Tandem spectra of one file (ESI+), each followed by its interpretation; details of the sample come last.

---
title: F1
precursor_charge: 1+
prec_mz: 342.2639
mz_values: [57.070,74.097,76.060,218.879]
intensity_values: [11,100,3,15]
ion: ["C4H9+","C4H12N+",null,null]
Call: Ion formula C19H36NO4+; adduct and structure open. Eluted at 564 s.

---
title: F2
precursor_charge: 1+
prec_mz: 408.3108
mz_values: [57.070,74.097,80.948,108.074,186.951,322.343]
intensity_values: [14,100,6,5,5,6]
ion: ["C4H9+","C4H12N+",null,null,null,null]
Call: Ion formula C24H42NO4+; adduct and structure open. Eluted at 571 s.

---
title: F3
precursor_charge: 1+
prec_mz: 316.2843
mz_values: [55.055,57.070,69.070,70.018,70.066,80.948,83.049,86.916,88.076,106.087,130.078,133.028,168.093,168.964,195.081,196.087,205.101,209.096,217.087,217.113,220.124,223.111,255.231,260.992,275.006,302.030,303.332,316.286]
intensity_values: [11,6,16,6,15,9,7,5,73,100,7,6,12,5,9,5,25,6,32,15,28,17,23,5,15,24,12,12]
ion: ["C4H7+","C4H9+","C5H9+",null,"C4H8N+",null,"C5H7O+",null,"C4H10NO+","C4H12NO2+",null,null,null,null,null,null,null,null,null,null,null,null,null,null,null,null,null,"C18H38NO3+ precursor"]
Call: Ion C18H38NO3+, likely [M+H]+ of C18H37NO3; structure open. Class: Fatty Acyls. Eluted at 600 s.

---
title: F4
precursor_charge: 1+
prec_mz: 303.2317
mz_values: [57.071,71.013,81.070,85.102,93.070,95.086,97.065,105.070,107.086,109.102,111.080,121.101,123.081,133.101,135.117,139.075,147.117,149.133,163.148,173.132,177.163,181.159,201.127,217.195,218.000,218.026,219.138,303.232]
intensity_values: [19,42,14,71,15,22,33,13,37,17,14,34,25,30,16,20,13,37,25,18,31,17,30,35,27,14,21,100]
ion: ["C4H9+","C3H3O2+","C6H9+","C6H13+","C7H9+","C7H11+","C6H9O+","C8H9+","C8H11+","C8H13+","C7H11O+","C9H13+","C8H11O+","C10H13+","C10H15+","C8H11O2+","C11H15+","C11H17+","C12H19+","C13H17+","C13H21+","C12H21O+","C14H17O+","C16H25+ loss of C4H6O2",null,null,"C14H19O2+ loss of C6H12","C20H31O2+ precursor"]
Call: Ion formula C20H31O2+; adduct and structure open. Eluted at 630 s.

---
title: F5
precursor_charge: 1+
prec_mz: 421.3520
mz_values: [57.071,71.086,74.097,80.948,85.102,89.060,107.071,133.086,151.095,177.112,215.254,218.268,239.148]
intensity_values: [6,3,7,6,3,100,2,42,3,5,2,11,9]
ion: ["C4H9+",null,null,null,null,null,null,null,null,null,null,null,null]
Call: Ion C23H49O6+, likely [M+H]+ of C23H48O6; structure open. Class: Organooxygen compounds. Eluted at 640 s.
Ranked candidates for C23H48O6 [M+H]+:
2-[2-[2-[2-(2-tridecoxyethoxy)ethoxy]ethoxy]ethoxy]ethanol, CCCCCCCCCCCCCOCCOCCOCCOCCOCCO 48%
none of these 52%

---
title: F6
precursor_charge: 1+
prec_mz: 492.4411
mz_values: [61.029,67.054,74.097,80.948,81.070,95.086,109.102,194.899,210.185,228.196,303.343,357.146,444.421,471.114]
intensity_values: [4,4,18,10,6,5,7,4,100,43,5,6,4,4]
ion: [null,null,"C4H12N+",null,"C6H9+","C7H11+","C8H13+",null,"C13H24NO+","C13H26NO2+",null,null,null,null]
Call: Ion formula C31H58NO3+; adduct and structure open. Eluted at 707 s.

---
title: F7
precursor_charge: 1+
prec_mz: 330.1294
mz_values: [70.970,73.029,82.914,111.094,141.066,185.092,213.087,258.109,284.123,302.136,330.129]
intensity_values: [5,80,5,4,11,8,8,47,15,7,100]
ion: [null,"C3H5O2+",null,null,"C6H9N2O2+","C8H13N2O3+","C9H13N2O4+","C10H16N3O5+ loss of C3H4O2",null,"C12H20N3O6+ loss of CO","C13H20N3O7+ precursor"]
Call: Best ion formula, uncertain: C13H20N3O7+. Eluted at 836 s.

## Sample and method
Source given for the study: environmental samples
Mass spectrometer: Q Exactive
Setting: shipboard incubation experiment
Material: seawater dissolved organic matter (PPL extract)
Method: LC-MS/MS positive mode, Q Exactive
Project: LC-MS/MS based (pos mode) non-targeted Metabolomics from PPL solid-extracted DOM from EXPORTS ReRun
